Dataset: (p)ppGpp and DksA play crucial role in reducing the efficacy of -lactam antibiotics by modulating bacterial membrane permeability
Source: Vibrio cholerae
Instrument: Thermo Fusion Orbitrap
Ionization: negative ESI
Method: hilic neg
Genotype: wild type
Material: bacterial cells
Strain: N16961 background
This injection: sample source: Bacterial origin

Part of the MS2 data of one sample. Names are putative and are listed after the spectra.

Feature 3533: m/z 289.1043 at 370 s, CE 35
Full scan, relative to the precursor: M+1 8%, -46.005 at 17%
strong (> 50 %) | 98.0243 [C4H4NO2-] 189.0876 [C7H13N2O4-]
medium (15–50 %) | 78.9587 96.9692 128.0712 [C6H10NO2-] 227.1034 [C10H15N2O4- (loss of CH2O3)] 271.0931 [C11H15N2O6- (loss of H2O)]
weak (≤ 15 %) | 72.0086 [C2H2NO2-] 111.0446 [C6H7O2-] 128.0347 [C5H6NO3-] 154.9745 160.0610 [C6H10NO4-] 171.0768 [C7H11N2O3-] 172.0610 [C7H10NO4-] 183.1129 [C9H15N2O2-]
Feature 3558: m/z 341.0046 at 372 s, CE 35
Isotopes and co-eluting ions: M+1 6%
strong (> 50 %) | 96.9692 [H2O4P-]
medium (15–50 %) | 78.9587 [O3P-] 168.9903 [C3H6O6P-]
weak (≤ 15 %) | 171.0059 [C3H8O6P-]
Feature 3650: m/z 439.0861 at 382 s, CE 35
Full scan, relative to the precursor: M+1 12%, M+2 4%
strong (> 50 %) | 96.9692 [H2O4P-]
medium (15–50 %) | 78.9587 [O3P-]
Feature 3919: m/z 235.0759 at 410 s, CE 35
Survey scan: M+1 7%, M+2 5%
strong (> 50 %) | 134.0277 [C4H8NO2S-]
medium (15–50 %) | 59.0134 [C2H3O2-] 235.0752 [C8H15N2O4S- precursor]
weak (≤ 15 %) | 73.0114 [C3H5S-] 80.0786 84.0365 92.9980 176.8933 220.8626
Feature 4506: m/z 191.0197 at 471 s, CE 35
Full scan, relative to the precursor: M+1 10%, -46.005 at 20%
strong (> 50 %) | 59.0134 [C2H3O2-] 111.0081 [C5H3O3- (loss of CH4O4)]
medium (15–50 %) | 68.8936 87.0083 [C3H3O3-] 92.9274 94.1121 153.8328
Feature 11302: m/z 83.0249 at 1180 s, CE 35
strong (> 50 %) | 65.0140 [C3HN2- (loss of H2O)] 83.0245 [C3H3N2O- precursor]
medium (15–50 %) | 65.9982 [C3NO- (loss of NH3)] 68.0012 [C2N2O-•]

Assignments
3533 (289.1043): Ion formula C11H17N2O7-; adduct and structure open. Likely class: Carboxylic acids and derivatives.
3558 (341.0046): Likely formula C6H16O12P2 ([M-H]-, ion C6H15O12P2-).
Candidates for C6H16O12P2 [M-H]-, with the chance of each: 1,6-di-o-phosphono-mannitol, O=P(O)(O)OCC(O)C(O)C(O)C(O)COP(=O)(O)O, p=0.14; O=P(O)(O)OCC(O)C(O)C(O)C(O)C(O)P(=O)(O)O (in silico), p=0.07; O=P(O)(O)OCC(O)C(O)C(O)(CO)COP(=O)(O)O (in silico), p=0.03; something else, p=0.76
3650 (439.0861): Ion formula C12H24O15P-; adduct and structure open. Confidence 0.99.
3919 (235.0759): Ion formula probably C8H15N2O4S-. Confidence 0.68.
Candidates for C8H16N2O4S [M-H]-, with the chance of each: homolanthionine, NC(CCSCCC(N)C(=O)O)C(=O)O, p=0.39; something else, p=0.61
4506 (191.0197): Ion formula C6H7O7-; adduct and structure open.
11302 (83.0249): Likely formula C3H4N2O ([M-H]-, ion C3H3N2O-). Confidence 0.99.
